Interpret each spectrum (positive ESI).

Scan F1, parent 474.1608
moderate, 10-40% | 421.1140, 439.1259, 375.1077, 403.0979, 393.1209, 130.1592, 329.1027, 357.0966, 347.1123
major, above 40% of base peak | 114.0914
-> The ion is C20H28NO12+. Confidence 0.91. Elutes at 158 s.
Annotated peaks: 329.1027 = C18H17O6+ (loss of C2H11NO6) | 347.1123 = C18H19O7+ (loss of C2H9NO5) | 357.0966 = C19H17O7+ (loss of CH11NO5) | 375.1077 = C19H19O8+ (loss of CH9NO4) | 421.1140 = C20H21O10+ (loss of 2 H2O + NH3)

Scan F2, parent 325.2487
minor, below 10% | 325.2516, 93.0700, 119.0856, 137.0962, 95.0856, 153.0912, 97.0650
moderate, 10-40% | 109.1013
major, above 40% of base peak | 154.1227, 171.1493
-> Ion C18H33N2O3+, likely [M+H]+ of C18H32N2O3; structure open. Confidence 0.92. Elutes at 470 s.
Annotated peaks: 93.0700 = C7H9+ | 95.0856 = C7H11+ | 109.1013 = C8H13+ | 119.0856 = C9H11+ | 137.0962 = C9H13O+ (loss of C9H20N2O2) | 154.1227 = C9H16NO+ (loss of C9H17NO2) | 171.1493 = C9H19N2O+ (loss of C9H14O2) | 325.2516 = C18H33N2O3+ precursor

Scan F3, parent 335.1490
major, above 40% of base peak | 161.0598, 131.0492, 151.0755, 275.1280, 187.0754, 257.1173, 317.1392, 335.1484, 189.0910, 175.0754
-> The ion is C18H23O6+. Confidence 0.99. Elutes at 373 s.
Annotated peaks: 131.0492 = C9H7O+ | 151.0755 = C9H11O2+ (loss of C9H12O4) | 161.0598 = C10H9O2+ (loss of C8H14O4) | 175.0754 = C11H11O2+ (loss of C7H12O4) | 187.0754 = C12H11O2+ (loss of C6H12O4) | 189.0910 = C12H13O2+ (loss of C6H10O4) | 257.1173 = C16H17O3+ (loss of C2H6O3) | 275.1280 = C16H19O4+ (loss of C2H4O2) | 317.1392 = C18H21O5+ (loss of H2O) | 335.1484 = C18H23O6+ precursor

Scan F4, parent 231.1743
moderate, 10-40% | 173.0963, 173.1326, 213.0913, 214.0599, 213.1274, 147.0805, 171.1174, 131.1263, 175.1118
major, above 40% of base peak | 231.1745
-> The ion is C16H23O+. Confidence 1.00. Elutes at 497 s.
Annotated peaks: 147.0805 = C10H11O+ (loss of C6H12) | 171.1174 = C13H15+ (loss of C3H8O) | 173.0963 = C12H13O+ (loss of C4H10) | 173.1326 = C13H17+ (loss of C3H6O) | 175.1118 = C12H15O+ (loss of C4H8) | 231.1745 = C16H23O+ precursor

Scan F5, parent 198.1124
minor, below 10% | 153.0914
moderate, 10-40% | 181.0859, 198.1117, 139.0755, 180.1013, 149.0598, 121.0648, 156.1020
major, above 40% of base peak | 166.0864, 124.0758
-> The ion is C10H16NO3+. Confidence 1.00. Elutes at 114 s.
Annotated peaks: 121.0648 = C8H9O+ (loss of C2H7NO2) | 124.0758 = C7H10NO+ (loss of C3H6O2) | 139.0755 = C8H11O2+ (loss of C2H5NO) | 149.0598 = C9H9O2+ (loss of CH7NO) | 153.0914 = C9H13O2+ (loss of CH3NO) | 156.1020 = C8H14NO2+ (loss of C2H2O) | 166.0864 = C9H12NO2+ (loss of CH4O) | 180.1013 = C10H14NO2+ (loss of H2O) | 181.0859 = C10H13O3+ (loss of NH3) | 198.1117 = C10H16NO3+ precursor

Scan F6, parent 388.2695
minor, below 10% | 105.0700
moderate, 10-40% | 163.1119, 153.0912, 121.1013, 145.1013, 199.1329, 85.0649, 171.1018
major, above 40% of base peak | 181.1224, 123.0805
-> Ion C20H38NO6+, likely [M+NH4]+ of C20H34O6; structure open. Confidence 0.90. Elutes at 510 s.
Annotated peaks: 85.0649 = C5H9O+ | 105.0700 = C8H9+ | 123.0805 = C8H11O+ | 145.1013 = C11H13+ | 153.0912 = C9H13O2+ | 163.1119 = C11H15O+ | 171.1018 = C9H15O3+ | 181.1224 = C11H17O2+ | 199.1329 = C11H19O3+ (loss of C9H19NO3)

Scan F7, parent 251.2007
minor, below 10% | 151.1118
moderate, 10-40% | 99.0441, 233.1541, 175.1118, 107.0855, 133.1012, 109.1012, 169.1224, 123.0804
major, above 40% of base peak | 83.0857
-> The ion is C16H27O2+. Confidence 0.99. Elutes at 382 s.
Annotated peaks: 83.0857 = C6H11+ (loss of C10H16O2) | 99.0441 = C5H7O2+ (loss of C11H20) | 107.0855 = C8H11+ (loss of C8H16O2) | 109.1012 = C8H13+ (loss of C8H14O2) | 123.0804 = C8H11O+ (loss of C8H16O) | 133.1012 = C10H13+ (loss of C6H14O2) | 151.1118 = C10H15O+ (loss of C6H12O) | 169.1224 = C10H17O2+ (loss of C6H10)

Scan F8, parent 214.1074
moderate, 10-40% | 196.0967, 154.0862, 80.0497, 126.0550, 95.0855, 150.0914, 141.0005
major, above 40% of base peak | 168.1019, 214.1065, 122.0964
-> [M+H]+ of C10H15NO4. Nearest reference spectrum kainic acid, C(=O)(O)CC1C(C(=C)C)CNC1C(=O)O; the fit is partial, so an isomer is as likely. Class: Organic acids and derivatives / Carboxylic acids and derivatives. Elutes at 104 s.
Annotated peaks: 80.0497 = C5H6N+ (loss of C5H10O4) | 95.0855 = C7H11+ (loss of C3H5NO4) | 122.0964 = C8H12N+ (loss of C2H4O4) | 126.0550 = C6H8NO2+ (loss of C4H8O2) | 150.0914 = C9H12NO+ (loss of CH2O2 + H2O) | 154.0862 = C8H12NO2+ (loss of C2H4O2) | 168.1019 = C9H14NO2+ (loss of CH2O2) | 196.0967 = C10H14NO3+ (loss of H2O) | 214.1065 = C10H16NO4+ precursor

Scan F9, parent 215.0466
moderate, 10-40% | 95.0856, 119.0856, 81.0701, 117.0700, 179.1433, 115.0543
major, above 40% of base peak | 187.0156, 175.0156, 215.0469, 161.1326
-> Ion C9H12O4P+, likely [M+H]+ of C9H11O4P; structure open. Confidence 0.91. Elutes at 433 s.
Annotated peaks: 81.0701 = C6H9+ (loss of C3H3O4P) | 95.0856 = C7H11+ (loss of C2HO4P) | 115.0543 = C9H7+ (loss of H5O4P) | 117.0700 = C9H9+ (loss of H3PO4) | 119.0856 = C9H11+ (loss of HO4P) | 175.0156 = C6H8O4P+ (loss of C3H4) | 187.0156 = C7H8O4P+ (loss of C2H4) | 215.0469 = C9H12O4P+ precursor

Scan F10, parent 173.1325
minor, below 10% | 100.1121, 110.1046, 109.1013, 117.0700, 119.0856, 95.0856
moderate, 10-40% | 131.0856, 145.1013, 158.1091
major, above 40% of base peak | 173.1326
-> The ion is C13H17+. Confidence 1.00. May be an in-source fragment of F4. Elutes at 498 s.
Annotated peaks: 95.0856 = C7H11+ (loss of C6H6) | 109.1013 = C8H13+ (loss of C5H4) | 117.0700 = C9H9+ (loss of C4H8) | 119.0856 = C9H11+ (loss of C4H6) | 131.0856 = C10H11+ (loss of C3H6) | 145.1013 = C11H13+ (loss of C2H4) | 158.1091 = C12H14+• | 173.1326 = C13H17+ precursor

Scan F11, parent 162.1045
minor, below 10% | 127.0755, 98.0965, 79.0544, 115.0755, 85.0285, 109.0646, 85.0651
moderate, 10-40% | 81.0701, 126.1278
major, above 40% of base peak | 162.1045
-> Ion C8H17ClN+, likely [M+H]+ of C8H16ClN; structure open. Confidence 0.93. Elutes at 116 s.
Annotated peaks: 81.0701 = C6H9+ (loss of C2H8ClN) | 98.0965 = C6H12N+ (loss of C2H5Cl) | 126.1278 = C8H16N+ (loss of HCl) | 162.1045 = C8H17ClN+ precursor
Structure candidates for C8H16ClN [M+H]+, most likely first: 2-chloro-N-ethylcyclohexan-1-amine, CCNC1CCCCC1Cl (14%) | 2-chloro-N,N-dimethylcyclohexan-1-amine, CN(C)C1CCCCC1Cl (3%) | other (83%)

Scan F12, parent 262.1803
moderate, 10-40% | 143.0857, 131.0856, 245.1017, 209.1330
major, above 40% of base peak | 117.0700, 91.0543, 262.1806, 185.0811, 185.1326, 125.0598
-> The ion is C16H24NO2+. Confidence 0.99. Elutes at 348 s.
Annotated peaks: 91.0543 = C7H7+ (loss of C9H17NO2) | 117.0700 = C9H9+ (loss of C7H15NO2) | 125.0598 = C7H9O2+ (loss of C9H15N) | 131.0856 = C10H11+ (loss of C6H13NO2) | 143.0857 = C11H11+ (loss of C5H13NO2) | 185.1326 = C14H17+ (loss of C2H7NO2) | 209.1330 = C16H17+ (loss of 2 H2O + NH3) | 262.1806 = C16H24NO2+ precursor

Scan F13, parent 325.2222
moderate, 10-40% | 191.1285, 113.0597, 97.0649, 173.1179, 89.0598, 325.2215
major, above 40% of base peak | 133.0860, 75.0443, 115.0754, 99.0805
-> Ion C15H33O7+, likely [M+H]+ of C15H32O7; structure open. Confidence 0.95. Elutes at 262 s.
Annotated peaks: 75.0443 = C3H7O2+ | 89.0598 = C4H9O2+ | 97.0649 = C6H9O+ | 99.0805 = C6H11O+ | 113.0597 = C6H9O2+ | 115.0754 = C6H11O2+ | 133.0860 = C6H13O3+ (loss of C9H20O4) | 173.1179 = C9H17O3+ (loss of C6H16O4) | 191.1285 = C9H19O4+ (loss of C6H14O3) | 325.2215 = C15H33O7+ precursor

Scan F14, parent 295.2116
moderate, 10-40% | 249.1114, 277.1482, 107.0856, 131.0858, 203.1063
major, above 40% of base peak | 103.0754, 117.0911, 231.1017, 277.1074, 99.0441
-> Ion C14H31O6+, likely [M+H]+ of C14H30O6; structure open. Confidence 0.90. Elutes at 296 s.
Annotated peaks: 99.0441 = C5H7O2+ (loss of C9H24O4) | 103.0754 = C5H11O2+ (loss of C9H20O4) | 107.0856 = C8H11+ (loss of C6H20O6) | 117.0911 = C6H13O2+ (loss of C8H18O4) | 131.0858 = C10H11+ (loss of C4H20O6)

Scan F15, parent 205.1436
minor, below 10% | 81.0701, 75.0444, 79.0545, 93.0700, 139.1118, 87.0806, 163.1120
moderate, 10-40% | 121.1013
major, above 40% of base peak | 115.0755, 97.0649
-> Ion C10H21O4+, likely [M+H]+ of C10H20O4; structure open. Confidence 0.96. Elutes at 276 s.
Annotated peaks: 75.0444 = C3H7O2+ (loss of C7H14O2) | 79.0545 = C6H7+ (loss of C4H14O4) | 81.0701 = C6H9+ (loss of C4H12O4) | 87.0806 = C5H11O+ (loss of C5H10O3) | 93.0700 = C7H9+ (loss of C3H12O4) | 97.0649 = C6H9O+ (loss of C4H12O3) | 115.0755 = C6H11O2+ (loss of C4H10O2) | 139.1118 = C9H15O+ (loss of CH6O3)

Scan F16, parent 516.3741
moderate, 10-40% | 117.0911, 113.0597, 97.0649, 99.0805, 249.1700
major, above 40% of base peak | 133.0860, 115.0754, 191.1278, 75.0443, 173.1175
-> Ion C24H54NO10+, likely [M+NH4]+ of C24H50O10; structure open. Confidence 0.94. Elutes at 394 s.
Annotated peaks: 75.0443 = C3H7O2+ | 97.0649 = C6H9O+ | 99.0805 = C6H11O+ | 113.0597 = C6H9O2+ | 115.0754 = C6H11O2+ | 117.0911 = C6H13O2+ | 133.0860 = C6H13O3+ | 173.1175 = C9H17O3+ | 191.1278 = C9H19O4+ | 249.1700 = C12H25O5+

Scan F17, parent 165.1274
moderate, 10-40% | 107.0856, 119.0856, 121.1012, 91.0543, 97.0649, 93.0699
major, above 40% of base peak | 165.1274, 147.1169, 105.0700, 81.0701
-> The ion is C11H17O+. Confidence 1.00. Elutes at 466 s.
Annotated peaks: 81.0701 = C6H9+ (loss of C5H8O) | 91.0543 = C7H7+ (loss of C4H10O) | 93.0699 = C7H9+ (loss of C4H8O) | 97.0649 = C6H9O+ (loss of C5H8) | 105.0700 = C8H9+ (loss of C3H8O) | 107.0856 = C8H11+ (loss of C3H6O) | 119.0856 = C9H11+ (loss of C2H6O) | 147.1169 = C11H15+ (loss of H2O) | 165.1274 = C11H17O+ precursor

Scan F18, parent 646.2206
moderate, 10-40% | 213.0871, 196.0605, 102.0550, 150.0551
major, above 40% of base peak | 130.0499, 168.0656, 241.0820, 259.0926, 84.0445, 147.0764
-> Ion C25H36N5O15+, likely [M+H]+ of C25H35N5O15; structure open. Class: Carboxylic acids and derivatives. Confidence 0.95. Elutes at 63 s.
Annotated peaks: 84.0445 = C4H6NO+ | 102.0550 = C4H8NO2+ | 130.0499 = C5H8NO3+ | 147.0764 = C5H11N2O3+ | 150.0551 = C8H8NO2+ | 168.0656 = C8H10NO3+ | 196.0605 = C9H10NO4+ | 213.0871 = C9H13N2O4+ | 241.0820 = C10H13N2O5+ | 259.0926 = C10H15N2O6+

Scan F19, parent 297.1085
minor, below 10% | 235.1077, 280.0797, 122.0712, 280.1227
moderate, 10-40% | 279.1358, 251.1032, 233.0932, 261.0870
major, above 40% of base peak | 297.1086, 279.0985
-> The ion is C13H17N2O6+. Confidence 1.00. Elutes at 60 s.
Annotated peaks: 235.1077 = C12H15N2O3+ (loss of CH2O3) | 251.1032 = C12H15N2O4+ (loss of CH2O2) | 261.0870 = C13H13N2O4+ (loss of 2 H2O) | 279.0985 = C13H15N2O5+ (loss of H2O) | 297.1086 = C13H17N2O6+ precursor

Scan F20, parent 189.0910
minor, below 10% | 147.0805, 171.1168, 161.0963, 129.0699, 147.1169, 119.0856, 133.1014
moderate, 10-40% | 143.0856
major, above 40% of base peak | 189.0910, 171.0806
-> The ion is C12H13O2+. Confidence 1.00. Elutes at 417 s.
Annotated peaks: 119.0856 = C9H11+ (loss of C3H2O2) | 129.0699 = C10H9+ (loss of C2H4O2) | 133.1014 = C10H13+ (loss of C2O2) | 143.0856 = C11H11+ (loss of CH2O2) | 147.0805 = C10H11O+ (loss of C2H2O) | 161.0963 = C11H13O+ (loss of CO) | 171.0806 = C12H11O+ (loss of H2O) | 189.0910 = C12H13O2+ precursor

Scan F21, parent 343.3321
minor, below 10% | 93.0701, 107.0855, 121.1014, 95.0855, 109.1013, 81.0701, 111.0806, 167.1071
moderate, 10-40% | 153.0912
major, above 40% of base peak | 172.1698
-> The ion is C20H43N2O2+. Confidence 0.99. Elutes at 511 s.
Annotated peaks: 81.0701 = C6H9+ | 93.0701 = C7H9+ | 95.0855 = C7H11+ | 107.0855 = C8H11+ | 109.1013 = C8H13+ | 111.0806 = C7H11O+ | 153.0912 = C9H13O2+ (loss of C11H30N2) | 167.1071 = C10H15O2+ (loss of C10H28N2) | 172.1698 = C10H22NO+ (loss of C10H21NO)

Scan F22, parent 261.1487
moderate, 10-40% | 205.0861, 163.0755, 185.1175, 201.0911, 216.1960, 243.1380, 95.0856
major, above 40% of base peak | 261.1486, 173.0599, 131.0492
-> The ion is C16H21O3+. Confidence 1.00. Elutes at 409 s.
Annotated peaks: 95.0856 = C7H11+ (loss of C9H10O3) | 131.0492 = C9H7O+ (loss of C7H14O2) | 163.0755 = C10H11O2+ (loss of C6H10O) | 173.0599 = C11H9O2+ (loss of C5H12O) | 185.1175 = C10H17O3+ (loss of C6H4) | 201.0911 = C13H13O2+ (loss of C3H8O) | 205.0861 = C12H13O3+ (loss of C4H8) | 243.1380 = C16H19O2+ (loss of H2O) | 261.1486 = C16H21O3+ precursor

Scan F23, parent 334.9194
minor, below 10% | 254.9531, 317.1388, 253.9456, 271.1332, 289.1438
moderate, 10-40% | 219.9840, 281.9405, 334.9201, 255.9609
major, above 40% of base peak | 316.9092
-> Ion C13H7Cl4O2+, likely [M+H]+ of C13H6Cl4O2; structure open. Confidence 0.97. Elutes at 23 s.
Annotated peaks: 219.9840 = C12H6Cl2+• | 254.9531 = C12H6Cl3+ (loss of CHClO2) | 255.9609 = C12H7Cl3+• | 281.9405 = C13H5Cl3O+• | 316.9092 = C13H5Cl4O+ (loss of H2O) | 334.9201 = C13H7Cl4O2+ precursor

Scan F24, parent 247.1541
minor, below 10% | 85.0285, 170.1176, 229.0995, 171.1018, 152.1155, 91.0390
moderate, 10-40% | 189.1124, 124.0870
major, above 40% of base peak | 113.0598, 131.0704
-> Ion C12H23O5+, likely [M+H]+ of C12H22O5; structure open. Confidence 0.93. Elutes at 342 s.
Annotated peaks: 85.0285 = C4H5O2+ (loss of C8H18O3) | 113.0598 = C6H9O2+ (loss of C6H14O3) | 131.0704 = C6H11O3+ (loss of C6H12O2) | 171.1018 = C9H15O3+ (loss of C3H8O2) | 189.1124 = C9H17O4+ (loss of C3H6O)

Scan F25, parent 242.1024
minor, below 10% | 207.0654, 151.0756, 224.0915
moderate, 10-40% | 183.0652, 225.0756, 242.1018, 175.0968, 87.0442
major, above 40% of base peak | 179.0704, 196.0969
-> Ion C11H16NO5+, likely [M+H]+ of C11H15NO5; structure open. Class: Carboxylic acids and derivatives. Confidence 0.94. Elutes at 127 s.
Annotated peaks: 87.0442 = C4H7O2+ (loss of C7H9NO3) | 151.0756 = C9H11O2+ (loss of C2H5NO3) | 175.0968 = C8H15O4+ (loss of C3HNO) | 179.0704 = C10H11O3+ (loss of CH5NO2) | 183.0652 = C9H11O4+ (loss of C2H5NO) | 196.0969 = C10H14NO3+ (loss of CH2O2) | 207.0654 = C11H11O4+ (loss of H2O + NH3) | 224.0915 = C11H14NO4+ (loss of H2O) | 225.0756 = C11H13O5+ (loss of NH3) | 242.1018 = C11H16NO5+ precursor

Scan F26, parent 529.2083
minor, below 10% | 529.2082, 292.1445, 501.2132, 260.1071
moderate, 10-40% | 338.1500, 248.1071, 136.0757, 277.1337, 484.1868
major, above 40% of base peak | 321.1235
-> Ion C29H29N4O6+, likely [M+H]+ of C29H28N4O6; structure open. Class: Carboxylic acids and derivatives. Confidence 0.98. Elutes at 293 s.
Annotated peaks: 136.0757 = C8H10NO+ | 248.1071 = C17H14NO+ | 260.1071 = C18H14NO+ | 277.1337 = C18H17N2O+ | 292.1445 = C18H18N3O+ | 321.1235 = C19H17N2O3+ | 338.1500 = C19H20N3O3+ (loss of C10H9NO3) | 484.1868 = C28H26N3O5+ (loss of CH3NO) | 501.2132 = C28H29N4O5+ (loss of CO) | 529.2082 = C29H29N4O6+ precursor
Structure candidates for C29H28N4O6 [M+H]+, most likely first: NC1Cc2ccc(O)c(c2)-c2ccc3[nH]cc(c3c2)CC(C(=O)O)NC(=O)C(Cc2ccc(O)cc2)NC1=O (in silico) (7%) | NC1Cc2ccc(O)c(c2)-n2cc(c3ccccc32)CC(C(=O)O)NC(=O)C(Cc2ccc(O)cc2)NC1=O (5%) | other (88%)

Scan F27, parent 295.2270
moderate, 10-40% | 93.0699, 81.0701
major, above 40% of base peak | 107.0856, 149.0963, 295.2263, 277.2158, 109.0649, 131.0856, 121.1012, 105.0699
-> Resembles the [M+H-H2O]+ spectrum of FA 18:3;O2 (m/z 293.2111); the precursor differs by +H2. Ion formula C18H31O3+. Treat the relationship as a lead only. Elutes at 501 s.
Annotated peaks: 81.0701 = C6H9+ | 93.0699 = C7H9+ | 105.0699 = C8H9+ (loss of C10H22O3) | 107.0856 = C8H11+ (loss of C10H20O3) | 109.0649 = C7H9O+ (loss of C11H22O2) | 131.0856 = C10H11+ (loss of C8H20O3) | 149.0963 = C10H13O+ (loss of C8H18O2) | 277.2158 = C18H29O2+ (loss of H2O) | 295.2263 = C18H31O3+ precursor

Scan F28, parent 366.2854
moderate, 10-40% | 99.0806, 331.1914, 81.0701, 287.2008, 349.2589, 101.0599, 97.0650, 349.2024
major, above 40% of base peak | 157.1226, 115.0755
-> Ion C18H40NO6+, likely [M+NH4]+ of C18H36O6; structure open. Confidence 0.92. Elutes at 513 s.
Annotated peaks: 81.0701 = C6H9+ | 97.0650 = C6H9O+ | 99.0806 = C6H11O+ | 101.0599 = C5H9O2+ | 115.0755 = C6H11O2+ | 157.1226 = C9H17O2+ | 349.2589 = C18H37O6+ (loss of NH3)

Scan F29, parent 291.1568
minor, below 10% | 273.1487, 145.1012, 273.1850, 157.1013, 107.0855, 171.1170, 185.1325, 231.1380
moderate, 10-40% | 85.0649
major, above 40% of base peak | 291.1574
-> The ion is C15H24NaO4+. Another ion of the same compound would help confirm this. Confidence 0.97. Elutes at 434 s.
Annotated peaks: 85.0649 = C5H9O+ | 107.0855 = C8H11+ (loss of C7H13NaO4) | 145.1012 = C11H13+ (loss of C4H11NaO4) | 157.1013 = C12H13+ (loss of C3H11NaO4) | 171.1170 = C13H15+ (loss of C2H9NaO4) | 185.1325 = C14H17+ (loss of CH7NaO4) | 231.1380 = C15H19O2+ (loss of H5NaO2) | 291.1574 = C15H24NaO4+ precursor

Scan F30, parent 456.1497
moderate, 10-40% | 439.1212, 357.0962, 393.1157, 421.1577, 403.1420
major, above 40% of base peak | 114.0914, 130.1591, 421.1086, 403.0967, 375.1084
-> The ion is C20H26NO11+. Confidence 0.91. Elutes at 169 s.
Annotated peaks: 357.0962 = C19H17O7+ (loss of CH9NO4) | 375.1084 = C19H19O8+ (loss of CH7NO3)

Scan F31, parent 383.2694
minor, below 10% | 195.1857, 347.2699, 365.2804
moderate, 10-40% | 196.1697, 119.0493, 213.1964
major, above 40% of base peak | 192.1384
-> The ion is C24H35N2O2+. Class: Benzene and substituted derivatives. Confidence 0.99. Elutes at 483 s.
Annotated peaks: 119.0493 = C8H7O+ | 192.1384 = C12H18NO+ (loss of C12H17NO) | 196.1697 = C12H22NO+ (loss of C12H13NO) | 213.1964 = C12H25N2O+ (loss of C12H10O)

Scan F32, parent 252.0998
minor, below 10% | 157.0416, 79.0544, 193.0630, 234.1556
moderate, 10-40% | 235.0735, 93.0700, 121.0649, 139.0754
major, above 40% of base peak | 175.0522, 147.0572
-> Ion C10H19ClNO4+, likely [M+NH4]+ of C10H15ClO4; structure open. Confidence 0.96. Elutes at 389 s.
Annotated peaks: 79.0544 = C6H7+ (loss of C4H12ClNO4) | 93.0700 = C7H9+ (loss of C3H10ClNO4) | 121.0649 = C8H9O+ (loss of C2H10ClNO3) | 139.0754 = C8H11O2+ (loss of C2H8ClNO2) | 147.0572 = C7H12ClO+ (loss of C3H7NO3) | 157.0416 = C8H10ClO+ (loss of C2H9NO3) | 175.0522 = C8H12ClO2+ (loss of C2H7NO2) | 193.0630 = C8H14ClO3+ (loss of C2H5NO) | 235.0735 = C10H16ClO4+ (loss of NH3)

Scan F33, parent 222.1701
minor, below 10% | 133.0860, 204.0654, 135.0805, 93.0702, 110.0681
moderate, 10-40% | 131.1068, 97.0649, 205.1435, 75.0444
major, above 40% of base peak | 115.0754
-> Ion C10H24NO4+, likely [M+NH4]+ of C10H20O4; structure open. Confidence 0.93. Elutes at 285 s.
Annotated peaks: 75.0444 = C3H7O2+ (loss of C7H17NO2) | 97.0649 = C6H9O+ (loss of C4H15NO3) | 115.0754 = C6H11O2+ (loss of C4H13NO2) | 131.1068 = C7H15O2+ (loss of C3H9NO2) | 133.0860 = C6H13O3+ (loss of C4H11NO) | 205.1435 = C10H21O4+ (loss of NH3)

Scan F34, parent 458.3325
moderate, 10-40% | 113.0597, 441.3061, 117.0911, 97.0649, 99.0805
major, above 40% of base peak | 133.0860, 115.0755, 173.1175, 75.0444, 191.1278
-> Ion C21H48NO9+, likely [M+NH4]+ of C21H44O9; structure open. Class: Organooxygen compounds. Confidence 0.96. Elutes at 361 s.
Annotated peaks: 75.0444 = C3H7O2+ | 97.0649 = C6H9O+ | 99.0805 = C6H11O+ | 113.0597 = C6H9O2+ | 115.0755 = C6H11O2+ | 117.0911 = C6H13O2+ | 133.0860 = C6H13O3+ | 173.1175 = C9H17O3+ | 191.1278 = C9H19O4+ | 441.3061 = C21H45O9+ (loss of NH3)

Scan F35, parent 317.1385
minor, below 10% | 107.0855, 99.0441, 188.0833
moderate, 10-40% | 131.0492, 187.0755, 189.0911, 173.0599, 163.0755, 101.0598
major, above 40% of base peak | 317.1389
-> The ion is C18H21O5+. Confidence 0.99. Elutes at 370 s.
Annotated peaks: 99.0441 = C5H7O2+ | 101.0598 = C5H9O2+ | 107.0855 = C8H11+ | 131.0492 = C9H7O+ (loss of C9H14O4) | 163.0755 = C10H11O2+ (loss of C8H10O3) | 173.0599 = C11H9O2+ (loss of C7H12O3) | 187.0755 = C12H11O2+ (loss of C6H10O3) | 188.0833 = C12H12O2+• | 189.0911 = C12H13O2+ (loss of C6H8O3) | 317.1389 = C18H21O5+ precursor

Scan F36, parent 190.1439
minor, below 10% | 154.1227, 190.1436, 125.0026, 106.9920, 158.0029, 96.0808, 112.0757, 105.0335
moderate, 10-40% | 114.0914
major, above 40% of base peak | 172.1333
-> Ion C9H20NO3+, likely [M+H]+ of C9H19NO3; structure open. Confidence 0.97. Elutes at 47 s.
Annotated peaks: 114.0914 = C6H12NO+ (loss of C3H8O2) | 154.1227 = C9H16NO+ (loss of 2 H2O) | 172.1333 = C9H18NO2+ (loss of H2O) | 190.1436 = C9H20NO3+ precursor

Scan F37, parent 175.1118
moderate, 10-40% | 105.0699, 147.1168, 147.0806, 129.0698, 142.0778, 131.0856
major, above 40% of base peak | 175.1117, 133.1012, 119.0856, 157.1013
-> The ion is C12H15O+. Confidence 1.00. Elutes at 397 s.
Annotated peaks: 105.0699 = C8H9+ (loss of C4H6O) | 119.0856 = C9H11+ (loss of C3H4O) | 129.0698 = C10H9+ (loss of C2H6O) | 131.0856 = C10H11+ (loss of C2H4O) | 133.1012 = C10H13+ (loss of C2H2O) | 142.0778 = C11H10+• | 147.0806 = C10H11O+ (loss of C2H4) | 147.1168 = C11H15+ (loss of CO) | 157.1013 = C12H13+ (loss of H2O) | 175.1117 = C12H15O+ precursor

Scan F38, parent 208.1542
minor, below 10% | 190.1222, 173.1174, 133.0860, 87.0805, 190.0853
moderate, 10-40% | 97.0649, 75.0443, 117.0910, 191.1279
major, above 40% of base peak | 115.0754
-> Ion C9H22NO4+, likely [M+NH4]+ of C9H18O4; structure open. Confidence 0.98. Elutes at 190 s.
Annotated peaks: 75.0443 = C3H7O2+ (loss of C6H15NO2) | 97.0649 = C6H9O+ (loss of C3H13NO3) | 115.0754 = C6H11O2+ (loss of C3H11NO2) | 117.0910 = C6H13O2+ (loss of C3H9NO2) | 133.0860 = C6H13O3+ (loss of C3H9NO) | 173.1174 = C9H17O3+ (loss of H2O + NH3) | 191.1279 = C9H19O4+ (loss of NH3)

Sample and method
Source given for the study: environmental samples
Mass spectrometer: Q Exactive
Study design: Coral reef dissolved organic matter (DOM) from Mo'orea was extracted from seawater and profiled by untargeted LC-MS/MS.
Setting: coral reef, Mo'orea
Material: seawater DOM (PPL extract)
Method: Q Exactive LC-MS/MS, PPL extract
Data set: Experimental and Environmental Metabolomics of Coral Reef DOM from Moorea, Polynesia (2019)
